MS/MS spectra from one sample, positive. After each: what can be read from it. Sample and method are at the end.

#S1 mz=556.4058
(57.034 57) [C3H5O+]
(59.050 999) [C3H7O+]
(85.963 39)
(115.075 265) [C6H11O2+]
(117.091 382) [C6H13O2+]
(175.133 87) [C9H19O3+]
Result: C27H58NO10+; most likely C27H54O10 as [M+NH4]+. No structure assigned. (p = 0.95). Observed at 5.1 min.
Possible structures for C27H54O10 [M+NH4]+ (probability): CC(O)COC(C)COC(C)COC(C)COC(C)COC(C)COC(C)COC(C)COCC1CO1 (in silico), p=11%; CC(CO)OCC(C)OCC(C)OCC(C)OCC(C)OCC(C)OCC(C)OCC(C)OCC1CO1 (in silico), p=3%; not listed, p=86%

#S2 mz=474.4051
(63.057 16)
(73.986 16)
(396.361 23) [C28H46N+ loss of CH6N2O2]
(439.367 161) [C29H47N2O+ loss of H2O + NH3]
(440.357 38)
(457.378 309) [C29H49N2O2+ loss of NH3]
(458.383 29)
(474.405 999) [C29H52N3O2+ (precursor)]
Result: Best ion formula, uncertain: C29H52N3O2+. (p = 0.51). Observed at 5.1 min.

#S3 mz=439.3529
(65.028 39)
(94.055 47)
(95.086 60) [C7H11+]
(119.972 42)
(196.170 551) [C12H22NO+]
(210.185 999) [C13H24NO+]
(213.196 165) [C12H25N2O+]
(225.155 41)
(227.212 218) [C13H27N2O+]
(332.739 51)
(342.128 47)
(403.330 61) [C25H43N2O2+ loss of 2 H2O]
(404.321 55)
(421.342 62) [C25H45N2O3+ loss of H2O]
Result: The ion is C25H47N2O4+. (p = 0.94). Observed at 5.2 min.

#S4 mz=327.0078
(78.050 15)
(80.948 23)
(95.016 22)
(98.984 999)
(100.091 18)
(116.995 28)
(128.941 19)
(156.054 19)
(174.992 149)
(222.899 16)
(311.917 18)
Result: The ion is C9H19Cl3O4P+. Class: Organic phosphoric acids and derivatives. (p = 0.98). Observed at 5.2 min.
Possible structures for C9H18Cl3O4P [M+H]+ (probability): Tris(1-chloro-2-propyl)phosphate, CC(CCl)OP(=O)(OC(C)CCl)OC(C)CCl, p=28%; bis(1-chloropropan-2-yl) 2-chloropropyl phosphate, CC(Cl)COP(=O)(OC(C)CCl)OC(C)CCl, p=5%; Tris(2-chloropropyl) phosphate, CC(Cl)COP(=O)(OCC(C)Cl)OCC(C)Cl, p=4%; not listed, p=63%

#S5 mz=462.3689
(73.937 38)
(91.106 33)
(128.953 36)
(136.845 32)
(146.991 32)
(351.913 39)
(357.433 37)
(383.341 155) [C26H43N2+ loss of CH5NO3]
(384.326 275) [C26H42NO+ loss of CH6N2O2]
(427.333 198) [C27H43N2O2+ loss of H2O + NH3]
(428.316 62)
(445.343 563) [C27H45N2O3+ loss of NH3]
(462.369 999) [C27H48N3O3+ (precursor)]
Result: The ion is C27H48N3O3+. (p = 0.91). Observed at 5.3 min.

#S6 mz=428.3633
(63.953 21)
(80.948 25)
(134.078 22)
(206.928 29)
(218.882 22)
(317.740 25)
(383.342 32) [C26H43N2+ loss of CH3NO]
(411.337 501) [C27H43N2O+ loss of NH3]
(412.340 37)
(428.363 999) [C27H46N3O+ (precursor)]
Result: The ion is C27H46N3O+. (p = 0.98). Observed at 5.3 min.

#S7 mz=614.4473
(57.034 141) [C3H5O+]
(59.050 999) [C3H7O+]
(115.075 194) [C6H11O2+]
(117.091 378) [C6H13O2+]
(175.133 139) [C9H19O3+]
Result: C30H64NO11+; most likely C30H60O11 as [M+NH4]+. No structure assigned. (p = 0.96). Observed at 5.4 min.
Possible structures for C30H60O11 [M+NH4]+ (probability): CC(O)COC(C)COC(C)COC(C)COC(C)COC(C)COC(C)COC(C)COC(C)COCC1CO1 (in silico), p=16%; CC(CO)OCC(C)OCC(C)OCC(C)OCC(C)OCC(C)OCC(C)OCC(C)OCC(C)OCC1CO1 (in silico), p=6%; not listed, p=78%

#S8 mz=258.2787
(55.055 156) [C4H7+]
(57.070 131) [C4H9+]
(69.070 290) [C5H9+]
(71.086 94) [C5H11+]
(80.948 41)
(83.086 300) [C6H11+]
(85.101 56) [C6H13+]
(97.101 314) [C7H13+]
(111.117 115) [C8H15+]
(125.132 32)
(140.068 49)
(240.269 999) [C16H34N+ loss of H2O]
(241.272 51)
(258.279 481) [C16H36NO+ (precursor)]
Result: C16H36NO+; most likely C16H35NO as [M+H]+. No structure assigned. (p = 0.97). Observed at 5.4 min.
Possible structures for C16H35NO [M+H]+ (probability): 1-aminohexadecan-2-ol, CCCCCCCCCCCCCCC(O)CN, p=22%; CCCCCCCCCCCCC(O)CCCN (in silico), p=3%; not listed, p=75%

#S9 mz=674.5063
(57.034 40) [C3H5O+]
(59.050 999) [C3H7O+]
(117.091 389) [C6H13O2+]
(175.133 179) [C9H19O3+]
(299.727 36)
(350.890 38)
(417.010 40)
(504.571 43)
(533.238 35)
Result: C33H68O12, seen as [M+NH4]+; assigned to PPG (11), CC(O)COC(C)COC(C)COC(C)COC(C)COC(C)COC(C)COC(C)COC(C)COC(C)COC(C)CO. (p = 0.93). Observed at 5.5 min.
Possible structures for C33H68O12 [M+NH4]+ (probability): PPG (11), CC(O)COC(C)COC(C)COC(C)COC(C)COC(C)COC(C)COC(C)COC(C)COC(C)COC(C)CO, p=93%; not listed, p=7%

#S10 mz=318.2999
(56.050 37) [C3H6N+]
(71.086 34) [C5H11+]
(88.076 46) [C4H10NO+]
(95.085 33) [C7H11+]
(102.002 29)
(113.060 214) [C6H9O2+]
(122.081 59) [C4H12NO3+]
(217.897 29)
(219.924 31)
(270.278 327) [C17H36NO+ loss of CH4O2]
(318.300 999) [C18H40NO3+ (precursor)]
Result: The ion is C18H40NO3+. (p = 0.96). Observed at 5.7 min.
Possible structures for C18H40NO3 [M]+ (probability): CCCCCCCCCCCCCC[N+](O)(CCO)CCO (in silico), p=15%; CCCCCCCCCCCCCC[N+](CO)(CO)CCO (in silico), p=5%; not listed, p=80%

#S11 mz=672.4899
(57.034 42) [C3H5O+]
(59.050 999) [C3H7O+]
(73.005 28)
(94.894 30)
(115.075 209) [C6H11O2+]
(117.091 366) [C6H13O2+]
(175.133 134) [C9H19O3+]
(184.117 28)
(206.074 29)
(227.093 30)
Result: C33H70NO12+; most likely C33H66O12 as [M+NH4]+. No structure assigned. Class: Organooxygen compounds. (p = 0.97). Observed at 5.7 min.
Possible structures for C33H66O12 [M+NH4]+ (probability): CC(O)COC(C)COC(C)COC(C)COC(C)COC(C)COC(C)COC(C)COC(C)COC(C)COCC1CO1 (in silico), p=8%; CC(CO)OCC(C)OCC(C)OCC(C)OCC(C)OCC(C)OCC(C)OCC(C)OCC(C)OCC(C)OCC1CO1 (in silico), p=3%; not listed, p=89%

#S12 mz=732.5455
(57.034 46) [C3H5O+]
(59.050 999) [C3H7O+]
(79.901 36)
(117.091 346) [C6H13O2+]
(120.057 30)
(154.090 31)
(175.133 167) [C9H19O3+]
(323.963 35)
(419.226 35)
(527.377 33)
Result: C36H74O13, seen as [M+NH4]+; assigned to PPG (12), CC(O)COC(C)COC(C)COC(C)COC(C)COC(C)COC(C)COC(C)COC(C)COC(C)COC(C)COC(C)CO. (p = 0.94). Observed at 5.8 min.
Possible structures for C36H74O13 [M+NH4]+ (probability): PPG (12), CC(O)COC(C)COC(C)COC(C)COC(C)COC(C)COC(C)COC(C)COC(C)COC(C)COC(C)COC(C)CO, p=94%; not listed, p=6%

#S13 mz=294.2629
(57.070 182) [C4H9+]
(68.060 34)
(71.086 232) [C5H11+]
(73.065 40)
(80.948 149)
(85.101 193) [C6H13+]
(89.060 999)
(90.977 435)
(133.086 247)
(151.096 562) [C6H15O4+]
(158.965 72)
(172.096 63)
(250.258 34)
(277.238 210) [C15H33O4+ loss of NH3]
Result: C15H36NO4+; most likely C15H32O4 as [M+NH4]+. No structure assigned. Class: Organooxygen compounds. (p = 0.99). Observed at 5.8 min.
Possible structures for C15H32O4 [M+NH4]+ (probability): 2-[2-(2-nonoxyethoxy)ethoxy]ethanol, CCCCCCCCCOCCOCCOCCO, p=49%; 2-[2-[2-(7-methyloctoxy)ethoxy]ethoxy]ethanol, CC(C)CCCCCCOCCOCCOCCO, p=4%; 2-[2-[2-(6-methyloctoxy)ethoxy]ethoxy]ethanol, CCC(C)CCCCCOCCOCCOCCO, p=4%; not listed, p=43%

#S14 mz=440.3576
(57.070 163) [C4H9+]
(59.050 999) [C3H7O+]
(80.948 70)
(90.977 186)
(115.112 125) [C7H15O+]
(117.091 35)
(158.964 47)
(173.154 240) [C10H21O2+]
(204.254 30)
(206.154 32)
(330.703 30)
(377.356 28)
Result: C22H50NO7+; most likely C22H46O7 as [M+NH4]+. No structure assigned. (p = 0.97). Observed at 5.9 min.
Possible structures for C22H46O7 [M+NH4]+ (probability): CCCCOCC(C)OCC(C)OCC(C)OCC(C)OCC(C)OCC(C)O, p=44%; CCCCOC(C)COC(C)COC(C)COC(C)COC(C)COC(C)CO, p=14%; CC(C)COC(C)COC(C)COC(C)COC(C)COC(C)COC(C)CO, p=5%; not listed, p=37%

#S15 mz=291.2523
(57.070 212) [C4H9+]
(71.086 244) [C5H11+]
(75.933 17)
(85.101 215) [C6H13+]
(89.060 999)
(90.977 39)
(107.070 72) [C4H11O3+]
(130.043 21)
(133.086 141)
(151.096 351) [C6H15O4+]
(162.166 21)
(233.933 22)
Result: The ion is C16H35O4+. Class: Organooxygen compounds. (p = 1.00). Observed at 6.2 min.

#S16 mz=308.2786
(57.070 208) [C4H9+]
(71.086 233) [C5H11+]
(85.101 298) [C6H13+]
(86.097 31)
(89.060 999)
(90.976 40)
(99.117 25)
(104.107 32)
(133.086 241)
(151.097 644) [C6H15O4+]
(184.073 81)
(229.216 27)
(268.147 39)
(291.252 235) [C16H35O4+ loss of NH3]
Result: C16H38NO4+; most likely C16H34O4 as [M+NH4]+. No structure assigned. (p = 0.96). Observed at 6.3 min.
Possible structures for C16H34O4 [M+NH4]+ (probability): 2-[2-(2-decoxyethoxy)ethoxy]ethanol, CCCCCCCCCCOCCOCCOCCO, p=49%; 2-[2-[2-(8-methylnonoxy)ethoxy]ethoxy]ethanol, CC(C)CCCCCCCOCCOCCOCCO, p=14%; 2-[2-[2-(3-methylnonoxy)ethoxy]ethoxy]ethanol, CCCCCCC(C)CCOCCOCCOCCO, p=6%; 2-[2-[2-(7-methylnonoxy)ethoxy]ethoxy]ethanol, CCC(C)CCCCCCOCCOCCOCCO, p=4%; not listed, p=27%

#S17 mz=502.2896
(90.977 81)
(99.876 48)
(120.966 228)
(129.903 41)
(195.003 55) [C3H9NaO6P+]
(220.935 76)
(248.050 42)
(339.289 382) [C21H39O3+]
(340.296 53)
(441.239 282) [C21H39NaO6P+ loss of C2H7NO]
(459.248 999) [C21H41NaO7P+ loss of C2H5N]
(460.253 65)
(489.458 45)
(502.292 243) [C23H46NNaO7P+ (precursor)]
Result: C23H46NNaO7P+; most likely C23H46NO7P as [M+Na]+. No structure assigned. Class: Glycerophospholipids. (p = 0.96). Observed at 6.3 min.

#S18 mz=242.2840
(57.070 352) [C4H9+]
(71.086 252) [C5H11+]
(80.948 11)
(85.101 175) [C6H13+]
(86.105 6)
(131.974 20)
(141.959 6)
(159.970 32)
(177.979 11)
(202.038 7)
(219.929 6)
(242.284 999) [C16H36N+ (precursor)]
Result: The ion is C16H36N+. (p = 1.00). Observed at 6.4 min.

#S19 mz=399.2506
(55.055 253) [C4H7+]
(57.070 587) [C4H9+]
(59.050 50) [C3H7O+]
(80.948 31)
(83.086 290) [C6H11+]
(98.984 146) [H4O4P+]
(101.096 396) [C6H13O+]
(125.000 51) [C2H6O4P+]
(143.010 182) [C2H8O5P+]
(199.073 999) [C6H16O5P+]
(200.075 35)
(243.099 27)
(299.161 316) [C12H28O6P+]
(399.251 41) [C18H40O7P+ (precursor)]
Result: [M+H]+ of C18H39O7P: Tri(butoxyethyl)phosphate, CCCCOCCOP(=O)(OCCOCCCC)OCCOCCCC, or an isomer much like it. (p = 0.96). Observed at 6.5 min.
Possible structures for C18H39O7P [M+H]+ (probability): Tri(butoxyethyl)phosphate, CCCCOCCOP(=O)(OCCOCCCC)OCCOCCCC, p=48%; not listed, p=52%

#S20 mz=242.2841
(57.070 334) [C4H9+]
(71.086 298) [C5H11+]
(80.948 63)
(85.101 160) [C6H13+]
(131.974 17)
(132.969 23)
(159.969 104)
(177.979 70)
(178.960 37)
(202.038 39)
(203.812 17)
(220.049 23)
(229.035 18)
(242.284 999) [C16H36N+ (precursor)]
Result: The ion is C16H36N+. (p = 1.00). Observed at 6.8 min.

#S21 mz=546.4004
(57.070 87) [C4H9+]
(71.086 413) [C5H11+]
(80.948 72)
(85.101 281) [C6H13+]
(87.044 78) [C4H7O2+]
(89.060 999)
(121.065 430) [C8H9O+]
(133.086 677)
(165.091 281) [C10H13O2+]
(177.113 169)
(209.117 82) [C12H17O3+]
(247.205 269) [C17H27O+]
(291.231 258) [C19H31O2+]
(403.235 79)
Result: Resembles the [M+NH4]+ spectrum of Nonoxynol-9 (CCCCCCCCCc1ccc(OCCOCCOCCOCCOCCOCCOCCOCCOCCO)cc1, m/z 634.4525); the precursor differs by -C4H8O2. Ion C29H56NO8+, neutral C29H52O8. The scaffold is a hypothesis. Observed at 6.8 min.

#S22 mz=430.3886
(57.070 89) [C4H9+]
(67.055 17)
(69.070 15)
(71.086 63) [C5H11+]
(81.070 42) [C6H9+]
(83.085 37)
(85.101 36)
(90.977 13)
(95.086 58) [C7H11+]
(97.101 27)
(158.963 14)
(311.294 999) [C20H39O2+]
(312.296 100)
(430.388 237) [C25H52NO4+ (precursor)]
Result: The ion is C25H52NO4+. Class: Fatty Acyls. (p = 0.93). Observed at 7.0 min.

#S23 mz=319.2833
(57.070 318) [C4H9+]
(59.049 28)
(69.070 17)
(71.086 273) [C5H11+]
(80.948 15)
(83.085 18)
(85.101 206) [C6H13+]
(89.060 999)
(95.085 17)
(107.070 31) [C4H11O3+]
(113.059 31)
(133.086 128)
(151.097 279) [C6H15O4+]
(237.180 15)
Result: [M+H]+ of Triethylene Glycol Monododecyl Ether (C18H38O4); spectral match. C(CCCC)CCCCCCCOCCOCCOCCO The spectrum does not place double bonds or branches. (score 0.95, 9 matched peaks). Observed at 7.0 min.

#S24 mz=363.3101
(57.070 381) [C4H9+]
(71.086 264) [C5H11+]
(80.948 26)
(85.101 171) [C6H13+]
(89.060 999)
(90.977 124)
(91.923 21)
(107.070 48) [C4H11O3+]
(133.086 264)
(149.023 128)
(151.097 41) [C6H15O4+]
(158.964 37)
(177.112 34)
(195.123 107) [C8H19O5+]
Result: Formula C20H42O5, ion [M+H]+. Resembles 3,6,9,12-Tetraoxatetracosan-1-ol (CCCCCCCCCCCCOCCOCCOCCOCCO) but not peak for peak; possibly an isomer. The spectrum does not place double bonds or branches. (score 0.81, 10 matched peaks). Observed at 7.0 min.

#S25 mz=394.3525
(57.070 178) [C4H9+]
(71.086 152) [C5H11+]
(73.028 94) [C3H5O2+]
(85.065 20)
(85.101 89) [C6H13+]
(89.060 999)
(107.070 85) [C4H11O3+]
(113.096 27)
(133.086 467)
(151.097 40)
(177.112 119)
(195.123 941) [C8H19O5+]
(218.878 20)
(377.326 33)
Result: C21H48NO5+; most likely C21H44O5 as [M+NH4]+. No structure assigned. Class: Organooxygen compounds. (p = 0.98). Observed at 7.3 min.
Possible structures for C21H44O5 [M+NH4]+ (probability): 2-[2-[2-(2-tridecoxyethoxy)ethoxy]ethoxy]ethanol, CCCCCCCCCCCCCOCCOCCOCCOCCO, p=30%; 2-[2-[2-[2-(11-methyldodecoxy)ethoxy]ethoxy]ethoxy]ethanol, CC(C)CCCCCCCCCCOCCOCCOCCOCCO, p=5%; not listed, p=65%

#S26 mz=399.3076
(55.055 99) [C4H7+]
(57.070 229) [C4H9+]
(71.086 39) [C5H11+]
(80.948 38)
(83.086 41) [C6H11+]
(101.096 53) [C6H13O+]
(111.044 31) [C6H7O2+]
(146.948 30)
(199.073 182)
(299.161 42)
(311.293 42) [C20H39O2+ loss of CH5NaO3]
(315.156 56)
(357.251 55)
(399.310 999) [C21H44NaO5+ (precursor)]
Result: C21H44NaO5+; most likely C21H44O5 as [M+Na]+. No structure assigned. Class: Organooxygen compounds. This ion alone may not settle the call. (p = 0.92). Observed at 7.3 min.

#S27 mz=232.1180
(57.888 24)
(72.076 24)
(86.060 71) [C4H8NO+]
(87.044 999) [C4H7O2+]
(96.922 136)
(101.059 27)
(130.086 28)
(152.023 38)
(172.097 387) [C8H14NO3+ loss of C2H4O2]
(174.128 34)
(191.039 53)
(200.044 50)
Result: C10H18NO5+; most likely C10H17NO5 as [M+H]+. No structure assigned. (p = 0.95). Observed at 7.3 min.
Possible structures for C10H17NO5 [M+H]+ (probability): 2-[acetyl(2-acetyloxyethyl)amino]ethyl acetate, CC(=O)OCCN(CCOC(C)=O)C(C)=O, p=31%; not listed, p=69%

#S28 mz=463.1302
(73.047 92)
(91.057 238) [C4H11S+]
(149.045 74)
(167.055 236)
(223.064 694)
(225.043 632)
(227.022 103)
(281.051 93)
(283.030 80)
(285.009 124)
(297.082 82)
(299.061 999) [C16H13NO3S+•]
(300.061 104)
(355.070 166)
Result: The ion is C23H22F3N2O3S+. (p = 0.99). Observed at 7.4 min.

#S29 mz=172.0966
(72.045 95) [C3H6NO+]
(83.086 28)
(86.060 33)
(87.044 999) [C4H7O2+ loss of C4H7NO]
(89.071 137)
(90.903 31)
(109.101 43)
(130.061 37)
(130.159 40)
(131.930 23)
(148.977 28)
(149.940 78)
(150.014 48)
(172.097 216) [C8H14NO3+ (precursor)]
Result: The ion is C8H14NO3+. Possibly formed in the source. (p = 0.91). Observed at 7.4 min.

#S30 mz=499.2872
(62.982 22)
(88.997 48)
(116.992 43)
(160.982 37)
(181.047 37) [C7H10NaO4+]
(225.037 232) [C8H10NaO6+]
(301.211 30)
(313.204 46)
(331.215 22)
(419.276 26) [C23H40NaO5+ loss of CH4O4]
(425.252 20)
(459.232 47)
(481.277 212) [C24H42NaO8+ loss of H2O]
(499.287 999) [C24H44NaO9+ (precursor)]
Result: C24H44NaO9+; most likely C24H44O9 as [M+Na]+. No structure assigned. This ion alone may not settle the call. (p = 0.92). Observed at 7.5 min.

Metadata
Source given for the study: food metagenome
Mass spectrometer: maXis
Preparation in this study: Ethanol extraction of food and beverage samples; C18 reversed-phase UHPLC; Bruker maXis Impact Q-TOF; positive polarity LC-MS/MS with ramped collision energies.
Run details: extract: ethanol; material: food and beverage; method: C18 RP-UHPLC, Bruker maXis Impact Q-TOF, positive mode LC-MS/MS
Study: Global Foodomics dataset 3500
MassIVE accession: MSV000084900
